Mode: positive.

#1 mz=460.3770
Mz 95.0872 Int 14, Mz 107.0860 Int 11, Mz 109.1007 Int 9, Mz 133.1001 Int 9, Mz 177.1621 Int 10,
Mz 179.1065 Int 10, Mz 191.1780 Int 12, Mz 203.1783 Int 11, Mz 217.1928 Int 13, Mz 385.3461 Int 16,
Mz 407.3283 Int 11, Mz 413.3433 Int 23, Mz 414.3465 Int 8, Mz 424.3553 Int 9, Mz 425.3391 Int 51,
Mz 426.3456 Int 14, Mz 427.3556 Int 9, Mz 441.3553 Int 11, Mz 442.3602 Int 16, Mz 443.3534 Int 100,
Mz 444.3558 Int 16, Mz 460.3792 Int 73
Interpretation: Ion formula probably C29H50NO3+. It comes off at 10.0 min.

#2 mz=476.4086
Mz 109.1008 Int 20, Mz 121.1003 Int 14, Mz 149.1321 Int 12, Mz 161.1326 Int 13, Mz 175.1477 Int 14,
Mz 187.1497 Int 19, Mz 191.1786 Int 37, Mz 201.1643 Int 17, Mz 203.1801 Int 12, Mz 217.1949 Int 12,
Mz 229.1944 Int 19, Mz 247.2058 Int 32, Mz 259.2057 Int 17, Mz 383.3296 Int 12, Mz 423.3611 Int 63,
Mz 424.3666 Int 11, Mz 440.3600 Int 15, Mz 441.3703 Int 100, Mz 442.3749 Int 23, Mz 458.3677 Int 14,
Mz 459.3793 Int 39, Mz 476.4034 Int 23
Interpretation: The ion is C30H54NO3+. It comes off at 10.1 min.

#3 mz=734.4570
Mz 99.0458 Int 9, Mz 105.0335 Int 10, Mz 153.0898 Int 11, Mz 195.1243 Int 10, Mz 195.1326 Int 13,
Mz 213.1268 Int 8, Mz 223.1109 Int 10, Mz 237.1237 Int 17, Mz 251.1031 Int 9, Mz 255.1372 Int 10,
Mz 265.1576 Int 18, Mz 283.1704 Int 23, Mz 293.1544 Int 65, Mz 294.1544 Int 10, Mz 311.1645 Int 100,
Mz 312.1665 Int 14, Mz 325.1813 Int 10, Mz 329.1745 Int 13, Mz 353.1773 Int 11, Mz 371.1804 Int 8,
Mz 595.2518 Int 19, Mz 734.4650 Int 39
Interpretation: No annotation. It comes off at 10.4 min.

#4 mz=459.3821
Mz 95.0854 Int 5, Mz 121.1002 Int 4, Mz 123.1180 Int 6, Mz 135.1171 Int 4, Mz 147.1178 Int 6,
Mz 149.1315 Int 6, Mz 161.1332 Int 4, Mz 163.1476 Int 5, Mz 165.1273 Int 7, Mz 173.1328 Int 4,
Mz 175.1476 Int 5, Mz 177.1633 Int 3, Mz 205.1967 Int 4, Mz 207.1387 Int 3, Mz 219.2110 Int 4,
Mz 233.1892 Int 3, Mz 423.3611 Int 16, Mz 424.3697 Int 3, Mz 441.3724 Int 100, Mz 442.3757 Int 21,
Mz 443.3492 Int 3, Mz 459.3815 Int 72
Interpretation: Likely formula C30H50O3 ([M+H]+, ion C30H51O3+). It comes off at 10.5 min.

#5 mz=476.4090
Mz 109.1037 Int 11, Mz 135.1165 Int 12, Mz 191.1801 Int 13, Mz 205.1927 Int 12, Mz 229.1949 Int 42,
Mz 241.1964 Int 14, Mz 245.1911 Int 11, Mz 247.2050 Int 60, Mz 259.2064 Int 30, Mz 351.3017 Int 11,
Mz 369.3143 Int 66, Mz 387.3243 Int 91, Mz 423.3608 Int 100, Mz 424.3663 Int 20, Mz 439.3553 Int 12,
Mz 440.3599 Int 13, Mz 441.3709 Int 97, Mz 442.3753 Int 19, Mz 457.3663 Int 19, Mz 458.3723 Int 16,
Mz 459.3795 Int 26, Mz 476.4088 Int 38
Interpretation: Main product ions: 441.3709 C30H49O2+, 423.3608 C30H47O+, 387.3243 C26H43O2+, 247.2050 C17H27O+. Likely formula C30H50O3 ([M+NH4]+, ion C30H54NO3+). It comes off at 10.7 min.

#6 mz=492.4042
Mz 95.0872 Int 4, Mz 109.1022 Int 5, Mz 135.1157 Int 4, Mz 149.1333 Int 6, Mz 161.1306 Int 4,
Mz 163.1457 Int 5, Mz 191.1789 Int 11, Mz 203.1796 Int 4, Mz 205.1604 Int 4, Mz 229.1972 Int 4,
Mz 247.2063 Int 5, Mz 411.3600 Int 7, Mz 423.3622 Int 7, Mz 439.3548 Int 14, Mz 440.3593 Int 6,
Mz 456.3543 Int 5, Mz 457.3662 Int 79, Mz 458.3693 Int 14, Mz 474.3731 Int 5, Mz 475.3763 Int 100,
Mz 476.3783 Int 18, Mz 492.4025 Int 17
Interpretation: Peaks explained: 475.3763 C30H51O4+, 457.3662 C30H49O3+, 439.3548 C30H47O2+. Likely formula C30H50O4 ([M+NH4]+, ion C30H54NO4+). It comes off at 10.7 min.

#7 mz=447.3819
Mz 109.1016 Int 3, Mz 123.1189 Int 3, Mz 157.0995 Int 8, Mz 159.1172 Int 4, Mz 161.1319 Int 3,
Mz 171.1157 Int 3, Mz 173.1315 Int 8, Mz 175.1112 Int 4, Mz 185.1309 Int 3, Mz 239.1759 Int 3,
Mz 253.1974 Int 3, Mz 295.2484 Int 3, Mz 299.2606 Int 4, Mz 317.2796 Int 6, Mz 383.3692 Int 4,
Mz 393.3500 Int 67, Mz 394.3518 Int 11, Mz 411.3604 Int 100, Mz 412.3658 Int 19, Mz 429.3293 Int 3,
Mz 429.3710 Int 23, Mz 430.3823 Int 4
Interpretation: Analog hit: cholestan-6-oxo-3,5-diol (LMST01010126) | CC(C)CCCC(C)C1CCC2C3CC(=O)C4(O)CC(O)CCC4(C)C3CCC12C | [M+H]+ | delta +28.0313 | +C2H4. So [M+H]+ of C29H50O3. The link is tentative. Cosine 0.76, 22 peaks. It comes off at 11.0 min.

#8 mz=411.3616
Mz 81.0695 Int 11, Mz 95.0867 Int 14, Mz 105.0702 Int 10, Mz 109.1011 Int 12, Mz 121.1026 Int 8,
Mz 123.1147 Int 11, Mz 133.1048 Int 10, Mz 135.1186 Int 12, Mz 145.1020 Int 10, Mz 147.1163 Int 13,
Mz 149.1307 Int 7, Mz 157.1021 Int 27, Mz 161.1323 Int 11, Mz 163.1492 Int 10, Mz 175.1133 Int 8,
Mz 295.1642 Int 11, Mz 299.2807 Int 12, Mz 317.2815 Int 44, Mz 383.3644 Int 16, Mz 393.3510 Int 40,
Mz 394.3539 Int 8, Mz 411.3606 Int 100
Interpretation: The ion is C29H47O+. It comes off at 11.1 min.

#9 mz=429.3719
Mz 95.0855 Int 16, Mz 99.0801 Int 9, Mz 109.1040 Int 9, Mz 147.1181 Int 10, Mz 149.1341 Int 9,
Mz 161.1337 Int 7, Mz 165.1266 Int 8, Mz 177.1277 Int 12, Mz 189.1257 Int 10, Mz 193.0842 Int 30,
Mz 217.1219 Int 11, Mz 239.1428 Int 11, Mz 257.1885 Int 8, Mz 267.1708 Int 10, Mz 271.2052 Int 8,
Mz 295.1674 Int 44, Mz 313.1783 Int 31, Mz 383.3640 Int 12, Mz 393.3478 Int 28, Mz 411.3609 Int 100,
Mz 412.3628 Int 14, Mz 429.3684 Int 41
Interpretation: Fragment formulas: 411.3609 C29H47O+, 393.3478 C29H45+, 95.0855 C7H11+. The ion is C29H49O2+. It comes off at 11.2 min.

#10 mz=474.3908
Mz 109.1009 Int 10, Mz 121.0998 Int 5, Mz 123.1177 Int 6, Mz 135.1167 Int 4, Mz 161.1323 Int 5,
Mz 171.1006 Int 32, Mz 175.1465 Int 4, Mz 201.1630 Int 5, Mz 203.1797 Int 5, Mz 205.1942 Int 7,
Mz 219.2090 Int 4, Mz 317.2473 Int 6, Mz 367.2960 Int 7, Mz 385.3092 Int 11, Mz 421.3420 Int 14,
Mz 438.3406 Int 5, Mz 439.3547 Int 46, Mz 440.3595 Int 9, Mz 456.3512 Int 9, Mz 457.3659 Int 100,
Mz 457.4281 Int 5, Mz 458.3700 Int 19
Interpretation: Likely formula C30H48O3 ([M+NH4]+, ion C30H52NO3+). It comes off at 11.2 min.

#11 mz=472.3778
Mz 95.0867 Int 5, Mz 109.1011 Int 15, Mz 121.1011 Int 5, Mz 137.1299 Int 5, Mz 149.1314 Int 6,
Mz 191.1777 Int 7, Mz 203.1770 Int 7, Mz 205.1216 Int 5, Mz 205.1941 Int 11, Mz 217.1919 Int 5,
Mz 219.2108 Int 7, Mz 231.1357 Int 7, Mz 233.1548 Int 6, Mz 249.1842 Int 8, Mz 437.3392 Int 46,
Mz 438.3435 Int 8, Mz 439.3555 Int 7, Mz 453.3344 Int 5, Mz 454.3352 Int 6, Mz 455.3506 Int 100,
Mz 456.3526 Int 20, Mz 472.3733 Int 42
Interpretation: Peaks explained: 455.3506 C30H47O3+, 437.3392 C30H45O2+, 109.1011 C8H13+. Likely formula C30H46O3 ([M+NH4]+, ion C30H50NO3+). It comes off at 11.2 min.

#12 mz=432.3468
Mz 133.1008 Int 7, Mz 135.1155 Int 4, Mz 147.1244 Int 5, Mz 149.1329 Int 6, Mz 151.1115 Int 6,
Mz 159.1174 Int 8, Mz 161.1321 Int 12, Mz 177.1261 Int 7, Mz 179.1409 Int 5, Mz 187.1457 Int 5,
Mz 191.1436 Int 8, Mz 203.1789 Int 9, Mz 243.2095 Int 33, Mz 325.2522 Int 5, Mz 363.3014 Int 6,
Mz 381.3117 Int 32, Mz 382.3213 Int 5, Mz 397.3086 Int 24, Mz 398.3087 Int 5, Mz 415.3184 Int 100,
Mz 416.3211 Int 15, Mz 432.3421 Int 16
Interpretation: Ion formula probably C27H46NO3+. It comes off at 11.3 min.

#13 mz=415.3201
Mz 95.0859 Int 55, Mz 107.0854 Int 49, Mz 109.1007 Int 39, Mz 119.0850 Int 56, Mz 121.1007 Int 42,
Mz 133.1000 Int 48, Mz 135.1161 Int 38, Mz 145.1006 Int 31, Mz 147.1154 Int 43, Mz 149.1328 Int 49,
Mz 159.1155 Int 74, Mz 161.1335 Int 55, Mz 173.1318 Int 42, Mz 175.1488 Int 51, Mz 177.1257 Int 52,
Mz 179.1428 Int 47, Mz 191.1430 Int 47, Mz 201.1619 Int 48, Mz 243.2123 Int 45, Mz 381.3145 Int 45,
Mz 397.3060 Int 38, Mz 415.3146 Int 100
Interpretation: The ion is C27H43O3+. It comes off at 11.4 min.

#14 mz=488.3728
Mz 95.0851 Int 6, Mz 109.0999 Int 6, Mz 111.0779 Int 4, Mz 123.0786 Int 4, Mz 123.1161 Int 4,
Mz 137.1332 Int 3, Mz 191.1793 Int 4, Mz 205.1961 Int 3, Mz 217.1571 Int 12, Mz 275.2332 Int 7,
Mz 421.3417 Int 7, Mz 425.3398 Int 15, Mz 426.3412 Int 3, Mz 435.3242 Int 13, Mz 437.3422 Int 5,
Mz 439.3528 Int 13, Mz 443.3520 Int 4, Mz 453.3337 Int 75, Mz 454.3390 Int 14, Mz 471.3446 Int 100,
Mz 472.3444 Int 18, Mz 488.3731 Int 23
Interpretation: Likely formula C30H46O4 ([M+NH4]+, ion C30H50NO4+). It comes off at 11.5 min.

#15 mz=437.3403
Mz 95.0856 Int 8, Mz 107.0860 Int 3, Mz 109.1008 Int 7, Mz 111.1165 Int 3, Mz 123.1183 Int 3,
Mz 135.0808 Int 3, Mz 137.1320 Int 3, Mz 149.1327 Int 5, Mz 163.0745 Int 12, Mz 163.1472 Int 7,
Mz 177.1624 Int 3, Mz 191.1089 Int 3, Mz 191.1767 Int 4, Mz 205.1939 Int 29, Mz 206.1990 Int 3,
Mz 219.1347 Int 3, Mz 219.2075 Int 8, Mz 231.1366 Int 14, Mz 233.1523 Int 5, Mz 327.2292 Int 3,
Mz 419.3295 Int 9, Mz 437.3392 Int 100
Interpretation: The ion is C30H45O2+. It comes off at 11.5 min.

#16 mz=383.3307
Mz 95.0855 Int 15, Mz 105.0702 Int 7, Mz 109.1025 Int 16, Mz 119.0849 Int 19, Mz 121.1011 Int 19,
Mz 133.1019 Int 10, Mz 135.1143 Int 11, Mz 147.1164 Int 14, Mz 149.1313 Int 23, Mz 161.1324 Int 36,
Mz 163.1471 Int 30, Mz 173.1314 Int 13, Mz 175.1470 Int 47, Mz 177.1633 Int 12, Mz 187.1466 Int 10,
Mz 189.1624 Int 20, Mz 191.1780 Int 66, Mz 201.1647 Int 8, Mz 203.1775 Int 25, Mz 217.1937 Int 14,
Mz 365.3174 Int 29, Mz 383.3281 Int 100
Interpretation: The ion is C27H43O+. It comes off at 11.7 min.

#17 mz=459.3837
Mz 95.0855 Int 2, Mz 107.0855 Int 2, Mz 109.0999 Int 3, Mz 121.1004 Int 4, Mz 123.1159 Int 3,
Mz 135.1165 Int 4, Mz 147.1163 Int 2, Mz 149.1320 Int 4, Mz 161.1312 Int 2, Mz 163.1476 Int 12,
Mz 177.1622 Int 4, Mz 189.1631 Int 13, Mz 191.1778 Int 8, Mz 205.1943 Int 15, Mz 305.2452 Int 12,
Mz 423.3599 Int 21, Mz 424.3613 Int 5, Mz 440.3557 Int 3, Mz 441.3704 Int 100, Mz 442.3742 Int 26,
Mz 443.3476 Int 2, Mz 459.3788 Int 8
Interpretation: Fragment formulas: 441.3704 C30H49O2+, 423.3599 C30H47O+. The ion is C30H51O3+. It comes off at 11.8 min.

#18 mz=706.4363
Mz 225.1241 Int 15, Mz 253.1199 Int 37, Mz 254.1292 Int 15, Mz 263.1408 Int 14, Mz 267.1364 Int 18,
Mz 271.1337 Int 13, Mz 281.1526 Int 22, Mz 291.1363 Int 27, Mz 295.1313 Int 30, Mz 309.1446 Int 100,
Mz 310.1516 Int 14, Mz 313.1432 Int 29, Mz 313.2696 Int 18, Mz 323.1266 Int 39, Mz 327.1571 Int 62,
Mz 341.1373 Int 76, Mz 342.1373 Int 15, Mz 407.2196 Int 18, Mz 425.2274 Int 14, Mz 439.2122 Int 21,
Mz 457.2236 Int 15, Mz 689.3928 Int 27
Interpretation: Unknown. It comes off at 11.8 min.

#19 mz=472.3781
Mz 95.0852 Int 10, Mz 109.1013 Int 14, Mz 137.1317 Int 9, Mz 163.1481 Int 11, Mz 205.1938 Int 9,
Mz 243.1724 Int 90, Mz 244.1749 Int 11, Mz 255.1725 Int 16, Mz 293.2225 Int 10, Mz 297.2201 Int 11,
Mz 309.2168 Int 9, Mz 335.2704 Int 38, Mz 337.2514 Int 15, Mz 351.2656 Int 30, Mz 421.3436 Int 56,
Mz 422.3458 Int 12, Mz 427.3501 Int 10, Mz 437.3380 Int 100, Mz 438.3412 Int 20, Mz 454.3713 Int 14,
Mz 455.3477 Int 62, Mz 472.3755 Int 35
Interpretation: Fragment formulas: 455.3477 C30H47O3+, 437.3380 C30H45O2+, 255.1725 C18H23O+, 243.1724 C17H23O+. Likely formula C30H46O3 ([M+NH4]+, ion C30H50NO3+). It comes off at 11.9 min.

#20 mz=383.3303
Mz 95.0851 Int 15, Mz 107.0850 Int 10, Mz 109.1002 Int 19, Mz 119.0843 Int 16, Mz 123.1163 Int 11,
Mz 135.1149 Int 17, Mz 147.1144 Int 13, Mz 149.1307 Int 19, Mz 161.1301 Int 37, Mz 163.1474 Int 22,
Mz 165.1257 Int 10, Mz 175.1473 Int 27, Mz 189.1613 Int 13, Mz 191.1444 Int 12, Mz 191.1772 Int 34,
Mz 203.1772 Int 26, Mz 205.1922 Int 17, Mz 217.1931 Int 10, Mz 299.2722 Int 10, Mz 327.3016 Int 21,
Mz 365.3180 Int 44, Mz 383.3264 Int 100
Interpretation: The ion is C27H43O+. It comes off at 12.4 min.

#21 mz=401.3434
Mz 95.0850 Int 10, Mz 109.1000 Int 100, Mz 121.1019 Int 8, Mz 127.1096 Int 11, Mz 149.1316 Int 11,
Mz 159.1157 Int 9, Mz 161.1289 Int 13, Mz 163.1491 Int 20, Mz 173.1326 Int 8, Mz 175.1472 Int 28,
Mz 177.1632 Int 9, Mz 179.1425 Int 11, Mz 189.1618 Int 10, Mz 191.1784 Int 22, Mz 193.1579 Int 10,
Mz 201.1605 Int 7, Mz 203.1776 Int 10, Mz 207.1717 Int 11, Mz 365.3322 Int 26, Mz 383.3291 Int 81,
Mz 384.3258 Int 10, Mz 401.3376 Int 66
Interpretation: Fragment formulas: 383.3291 C27H43O+, 191.1784 C14H23+, 175.1472 C13H19+, 109.1000 C8H13+. The ion is C27H45O2+. It comes off at 12.5 min.
Structure candidates for C27H44O2 [M+H]+, most likely first: 0.06 CC(C)C(=O)CCC(C)C1CCC2C1CCC1C2CC=C2CC(C)(O)CCC21C; 0.04 CC12CCC(=O)C1C1CCC3C4(C)CCC(O)C(C)(C)C4CCC3(C)C1(C)CC2; 0.03 CC1(C)C(O)CCC2(C)C1CCC1(C)C2CCC2C1(C)CCC1(C)CCC3OC321; 0.87 something else

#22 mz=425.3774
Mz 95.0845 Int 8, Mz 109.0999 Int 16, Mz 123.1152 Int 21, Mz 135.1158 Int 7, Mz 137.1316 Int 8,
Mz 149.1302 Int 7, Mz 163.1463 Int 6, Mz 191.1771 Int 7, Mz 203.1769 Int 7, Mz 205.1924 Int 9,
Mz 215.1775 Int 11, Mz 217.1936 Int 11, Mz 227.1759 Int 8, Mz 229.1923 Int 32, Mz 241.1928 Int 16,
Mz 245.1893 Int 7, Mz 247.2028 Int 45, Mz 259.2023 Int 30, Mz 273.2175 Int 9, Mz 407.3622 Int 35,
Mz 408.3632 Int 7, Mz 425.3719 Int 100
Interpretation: The ion is C30H49O+. It comes off at 12.9 min.

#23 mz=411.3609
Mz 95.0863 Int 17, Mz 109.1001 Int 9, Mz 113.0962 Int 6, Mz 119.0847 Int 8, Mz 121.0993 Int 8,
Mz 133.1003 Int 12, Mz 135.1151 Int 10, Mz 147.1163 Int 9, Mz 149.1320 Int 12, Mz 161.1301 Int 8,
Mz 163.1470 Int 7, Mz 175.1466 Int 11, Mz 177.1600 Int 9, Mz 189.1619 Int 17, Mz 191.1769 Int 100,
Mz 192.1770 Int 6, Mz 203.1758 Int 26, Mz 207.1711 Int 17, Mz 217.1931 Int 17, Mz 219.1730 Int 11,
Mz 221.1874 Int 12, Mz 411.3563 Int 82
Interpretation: The ion is C29H47O+. It comes off at 12.9 min.

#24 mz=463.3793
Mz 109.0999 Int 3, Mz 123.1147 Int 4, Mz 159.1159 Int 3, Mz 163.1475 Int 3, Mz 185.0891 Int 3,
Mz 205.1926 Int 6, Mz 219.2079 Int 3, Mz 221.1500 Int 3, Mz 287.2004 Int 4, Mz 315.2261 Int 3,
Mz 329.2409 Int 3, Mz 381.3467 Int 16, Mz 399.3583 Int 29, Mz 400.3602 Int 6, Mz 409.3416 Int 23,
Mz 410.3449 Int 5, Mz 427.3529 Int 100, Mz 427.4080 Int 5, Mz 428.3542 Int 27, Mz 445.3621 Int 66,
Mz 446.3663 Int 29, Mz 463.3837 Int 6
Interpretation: Likely formula C29H50O4 ([M+H]+, ion C29H51O4+). It comes off at 12.9 min.

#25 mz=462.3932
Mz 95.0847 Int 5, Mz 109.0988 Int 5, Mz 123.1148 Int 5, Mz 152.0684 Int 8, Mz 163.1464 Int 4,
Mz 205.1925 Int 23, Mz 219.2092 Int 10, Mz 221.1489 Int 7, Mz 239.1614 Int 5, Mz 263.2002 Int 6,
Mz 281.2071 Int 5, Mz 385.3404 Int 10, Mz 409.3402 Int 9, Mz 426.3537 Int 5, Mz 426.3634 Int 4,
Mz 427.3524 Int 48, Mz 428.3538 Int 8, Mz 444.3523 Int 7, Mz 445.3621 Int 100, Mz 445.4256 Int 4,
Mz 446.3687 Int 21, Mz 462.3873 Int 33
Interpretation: Peaks explained: 445.3621 C29H49O3+, 427.3524 C29H47O2+, 219.2092 C16H27+, 205.1925 C15H25+. Likely formula C29H48O3 ([M+NH4]+, ion C29H52NO3+). It comes off at 13.1 min.

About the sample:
Source: Euphorbia cyparissias
MS platform: Maxis II q-TOF
Preparation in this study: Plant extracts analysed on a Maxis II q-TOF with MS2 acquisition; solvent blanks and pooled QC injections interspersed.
Project: Various plant parts
Accession: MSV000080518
